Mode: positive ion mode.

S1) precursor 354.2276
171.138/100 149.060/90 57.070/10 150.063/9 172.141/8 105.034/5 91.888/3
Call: Ion formula C19H32NO5+; adduct and structure open. Eluted at 357 s.
Peak formulas, by exact mass: m/z 57.070 C4H9+ | m/z 105.034 C7H5O+ | m/z 149.060 C9H9O2+ | m/z 171.138 C10H19O2+

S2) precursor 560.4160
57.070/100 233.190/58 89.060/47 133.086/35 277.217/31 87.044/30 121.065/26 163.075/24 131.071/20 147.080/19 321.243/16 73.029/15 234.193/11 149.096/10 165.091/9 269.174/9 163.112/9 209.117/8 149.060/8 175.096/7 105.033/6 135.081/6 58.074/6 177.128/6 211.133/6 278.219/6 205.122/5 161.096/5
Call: Ion C30H58NO8+, likely [M+NH4]+ of C30H54O8; structure open. Eluted at 356 s.
Peak formulas, by exact mass: m/z 57.070 C4H9+ | m/z 73.029 C3H5O2+ | m/z 87.044 C4H7O2+ | m/z 105.033 C7H5O+ | m/z 121.065 C8H9O+ | m/z 131.071 C6H11O3+ | m/z 135.081 C9H11O+ | m/z 147.080 C10H11O+ | m/z 149.060 C9H9O2+ | m/z 149.096 C10H13O+ | m/z 161.096 C11H13O+ | m/z 163.075 C10H11O2+ | m/z 163.112 C11H15O+ | m/z 165.091 C10H13O2+ | m/z 175.096 C8H15O4+ | m/z 177.128 C12H17O+ | m/z 205.122 C13H17O2+ | m/z 209.117 C12H17O3+ | m/z 211.133 C12H19O3+ | m/z 233.190 C16H25O+ | m/z 269.174 C15H25O4+ | m/z 277.217 C18H29O2+

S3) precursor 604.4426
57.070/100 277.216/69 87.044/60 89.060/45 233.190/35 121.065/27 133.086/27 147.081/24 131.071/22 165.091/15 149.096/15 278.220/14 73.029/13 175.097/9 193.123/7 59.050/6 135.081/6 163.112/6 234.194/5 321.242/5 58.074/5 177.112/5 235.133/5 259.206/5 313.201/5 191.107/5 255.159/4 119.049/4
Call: Ion C32H62NO9+, likely [M+NH4]+ of C32H58O9; structure open. Likely class: Benzene and substituted derivatives. Eluted at 353 s.
Ranked candidates for C32H58O9 [M+NH4]+: CCOCCOCCOCCOCCOCCOCCOCCOCCOc1ccc(C(C)(C)CC(C)(C)C)cc1 (in silico): 0.18 | not listed: 0.82
Peak formulas, by exact mass: m/z 57.070 C4H9+ | m/z 59.050 C3H7O+ | m/z 73.029 C3H5O2+ | m/z 87.044 C4H7O2+ | m/z 119.049 C8H7O+ | m/z 121.065 C8H9O+ | m/z 131.071 C6H11O3+ | m/z 135.081 C9H11O+ | m/z 147.081 C10H11O+ | m/z 149.096 C10H13O+ | m/z 163.112 C11H15O+ | m/z 165.091 C10H13O2+ | m/z 175.097 C8H15O4+ | m/z 191.107 C12H15O2+ | m/z 193.123 C12H17O2+ | m/z 233.190 C16H25O+ | m/z 235.133 C14H19O3+ | m/z 255.159 C14H23O4+ | m/z 259.206 C18H27O+ | m/z 277.216 C18H29O2+ | m/z 313.201 C17H29O5+ | m/z 321.242 C20H33O3+

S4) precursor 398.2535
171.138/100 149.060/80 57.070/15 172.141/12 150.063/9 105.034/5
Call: Ion C21H36NO6+, likely [M+NH4]+ of C21H32O6; structure open. Likely class: Benzene and substituted derivatives. Eluted at 353 s.
Ranked candidates for C21H32O6 [M+NH4]+: 2-[2-[2-(2-ethylhexanoyloxy)ethoxy]ethoxy]ethyl benzoate, CCCCC(CC)C(=O)OCCOCCOCCOC(=O)c1ccccc1: 0.47 | not listed: 0.53
Peak formulas, by exact mass: m/z 57.070 C4H9+ | m/z 105.034 C7H5O+ | m/z 149.060 C9H9O2+ | m/z 171.138 C10H19O2+

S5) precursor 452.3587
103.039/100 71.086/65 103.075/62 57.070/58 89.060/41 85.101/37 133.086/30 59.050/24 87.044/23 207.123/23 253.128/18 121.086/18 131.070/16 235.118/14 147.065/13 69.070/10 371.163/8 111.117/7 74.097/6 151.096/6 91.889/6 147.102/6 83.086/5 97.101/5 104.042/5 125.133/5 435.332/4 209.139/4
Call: Ion C23H50NO7+, likely [M+NH4]+ of C23H46O7; structure open. Likely class: Carboxylic acids and derivatives. Eluted at 362 s.
Ranked candidates for C23H46O7 [M+NH4]+: CCCCCCCCCCCCCOCCOCCOCCOCCOCC(=O)O: 0.30 | CCCCCCCCCCCCCOC(=O)COCCOCCOCCOCCO: 0.18 | not listed: 0.52
Peak formulas, by exact mass: m/z 57.070 C4H9+ | m/z 59.050 C3H7O+ | m/z 69.070 C5H9+ | m/z 71.086 C5H11+ | m/z 83.086 C6H11+ | m/z 85.101 C6H13+ | m/z 87.044 C4H7O2+ | m/z 89.060 C4H9O2+ | m/z 97.101 C7H13+ | m/z 103.039 C4H7O3+ | m/z 103.075 C5H11O2+ | m/z 111.117 C8H15+ | m/z 121.086 C5H13O3+ | m/z 125.133 C9H17+ | m/z 131.070 C6H11O3+ | m/z 133.086 C6H13O3+ | m/z 147.065 C6H11O4+ | m/z 147.102 C7H15O3+ | m/z 151.096 C6H15O4+ | m/z 207.123 C9H19O5+ | m/z 209.139 C9H21O5+ | m/z 235.118 C10H19O6+ | m/z 253.128 C10H21O7+ | m/z 435.332 C23H47O7+ (NH3 lost)

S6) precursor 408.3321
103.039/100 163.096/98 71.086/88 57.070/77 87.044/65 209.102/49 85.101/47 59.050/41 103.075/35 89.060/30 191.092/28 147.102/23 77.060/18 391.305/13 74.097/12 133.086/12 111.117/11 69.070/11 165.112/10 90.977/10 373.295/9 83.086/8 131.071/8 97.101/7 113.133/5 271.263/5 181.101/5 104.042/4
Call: Ion C21H46NO6+, likely [M+NH4]+ of C21H42O6; structure open. Likely class: Carboxylic acids and derivatives. Eluted at 363 s.
Ranked candidates for C21H42O6 [M+NH4]+: 2-[2-[2-(2-tridecoxyethoxy)ethoxy]ethoxy]acetic acid, CCCCCCCCCCCCCOCCOCCOCCOCC(=O)O: 0.30 | not listed: 0.70
Peak formulas, by exact mass: m/z 57.070 C4H9+ | m/z 59.050 C3H7O+ | m/z 69.070 C5H9+ | m/z 71.086 C5H11+ | m/z 77.060 C3H9O2+ | m/z 83.086 C6H11+ | m/z 85.101 C6H13+ | m/z 87.044 C4H7O2+ | m/z 97.101 C7H13+ | m/z 103.039 C4H7O3+ | m/z 103.075 C5H11O2+ | m/z 111.117 C8H15+ | m/z 113.133 C8H17+ | m/z 131.071 C6H11O3+ | m/z 147.102 C7H15O3+ | m/z 163.096 C7H15O4+ | m/z 165.112 C7H17O4+ | m/z 191.092 C8H15O5+ | m/z 209.102 C8H17O6+ | m/z 271.263 C17H35O2+ | m/z 373.295 C21H41O5+ (H2O + NH3 lost) | m/z 391.305 C21H43O6+ (NH3 lost)

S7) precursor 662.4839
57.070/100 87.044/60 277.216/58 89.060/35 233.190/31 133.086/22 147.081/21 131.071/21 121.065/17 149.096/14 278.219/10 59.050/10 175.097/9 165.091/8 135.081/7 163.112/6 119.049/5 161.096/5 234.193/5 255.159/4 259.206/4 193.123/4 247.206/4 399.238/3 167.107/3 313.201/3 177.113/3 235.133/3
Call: Ion C35H68NO10+, likely [M+NH4]+ of C35H64O10; structure open. Eluted at 362 s.
Peak formulas, by exact mass: m/z 57.070 C4H9+ | m/z 59.050 C3H7O+ | m/z 87.044 C4H7O2+ | m/z 119.049 C8H7O+ | m/z 121.065 C8H9O+ | m/z 131.071 C6H11O3+ | m/z 135.081 C9H11O+ | m/z 147.081 C10H11O+ | m/z 149.096 C10H13O+ | m/z 161.096 C11H13O+ | m/z 163.112 C11H15O+ | m/z 165.091 C10H13O2+ | m/z 175.097 C8H15O4+ | m/z 233.190 C16H25O+ | m/z 255.159 C14H23O4+ | m/z 259.206 C18H27O+ | m/z 277.216 C18H29O2+

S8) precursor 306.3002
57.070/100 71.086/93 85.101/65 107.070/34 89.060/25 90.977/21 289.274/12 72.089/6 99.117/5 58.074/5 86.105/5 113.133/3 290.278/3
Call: Ion C17H40NO3+, likely [M+NH4]+ of C17H36O3; structure open. Likely class: Organooxygen compounds. Eluted at 360 s.
Ranked candidates for C17H36O3 [M+NH4]+: 2-(2-tridecoxyethoxy)ethanol, CCCCCCCCCCCCCOCCOCCO: 0.16 | not listed: 0.84
Peak formulas, by exact mass: m/z 57.070 C4H9+ | m/z 71.086 C5H11+ | m/z 85.101 C6H13+ | m/z 99.117 C7H15+ | m/z 107.070 C4H11O3+ | m/z 289.274 C17H37O3+ (NH3 lost)

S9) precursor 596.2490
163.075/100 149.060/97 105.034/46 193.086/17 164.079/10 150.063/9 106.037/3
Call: Ion C32H38NO10+, likely [M+NH4]+ of C32H34O10; structure open. Eluted at 355 s.
Peak formulas, by exact mass: m/z 105.034 C7H5O+ | m/z 149.060 C9H9O2+ | m/z 163.075 C10H11O2+ | m/z 193.086 C11H13O3+

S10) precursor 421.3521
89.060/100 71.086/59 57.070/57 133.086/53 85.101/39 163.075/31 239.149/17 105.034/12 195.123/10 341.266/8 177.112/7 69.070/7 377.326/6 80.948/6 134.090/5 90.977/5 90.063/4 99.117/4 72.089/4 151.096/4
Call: Ion C23H49O6+, likely [M+H]+ of C23H48O6; structure open. Likely class: Organooxygen compounds. Eluted at 358 s.
Ranked candidates for C23H48O6 [M+H]+: 2-[2-[2-[2-(2-tridecoxyethoxy)ethoxy]ethoxy]ethoxy]ethanol, CCCCCCCCCCCCCOCCOCCOCCOCCOCCO: 0.48 | not listed: 0.52
Peak formulas, by exact mass: m/z 57.070 C4H9+ | m/z 69.070 C5H9+ | m/z 71.086 C5H11+ | m/z 85.101 C6H13+ | m/z 105.034 C7H5O+ | m/z 195.123 C8H19O5+ | m/z 239.149 C10H23O6+ | m/z 377.326 C21H45O5+ (C2H4O lost)

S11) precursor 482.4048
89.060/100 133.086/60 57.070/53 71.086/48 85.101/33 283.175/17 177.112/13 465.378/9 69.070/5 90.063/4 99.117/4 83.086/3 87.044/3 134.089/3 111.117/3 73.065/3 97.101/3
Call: Ion C25H56NO7+, likely [M+NH4]+ of C25H52O7; structure open. Likely class: Organooxygen compounds. Eluted at 359 s.
Ranked candidates for C25H52O7 [M+NH4]+: CCCCCCCCCCCCCOCCOCCOCCOCCOCCOCCO: 0.30 | CC(C)CCCCCCCCCCOCCOCCOCCOCCOCCOCCO: 0.11 | not listed: 0.59
Peak formulas, by exact mass: m/z 57.070 C4H9+ | m/z 69.070 C5H9+ | m/z 71.086 C5H11+ | m/z 85.101 C6H13+ | m/z 283.175 C12H27O7+ | m/z 465.378 C25H53O7+ (NH3 lost)

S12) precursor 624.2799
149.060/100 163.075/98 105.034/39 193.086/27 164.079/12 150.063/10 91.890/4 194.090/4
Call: No confident match or formula. Eluted at 356 s.

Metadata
Species: Homo sapiens
Mass spectrometer: Q Exactive
Study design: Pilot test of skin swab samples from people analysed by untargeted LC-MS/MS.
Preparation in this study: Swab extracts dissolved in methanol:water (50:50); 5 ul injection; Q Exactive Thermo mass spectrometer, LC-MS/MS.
Material: skin swab
Method: Q Exactive, LC-MS/MS
Extract: methanol:water (50:50)
Dataset: CMI Loreal pilot swab samples test
Repository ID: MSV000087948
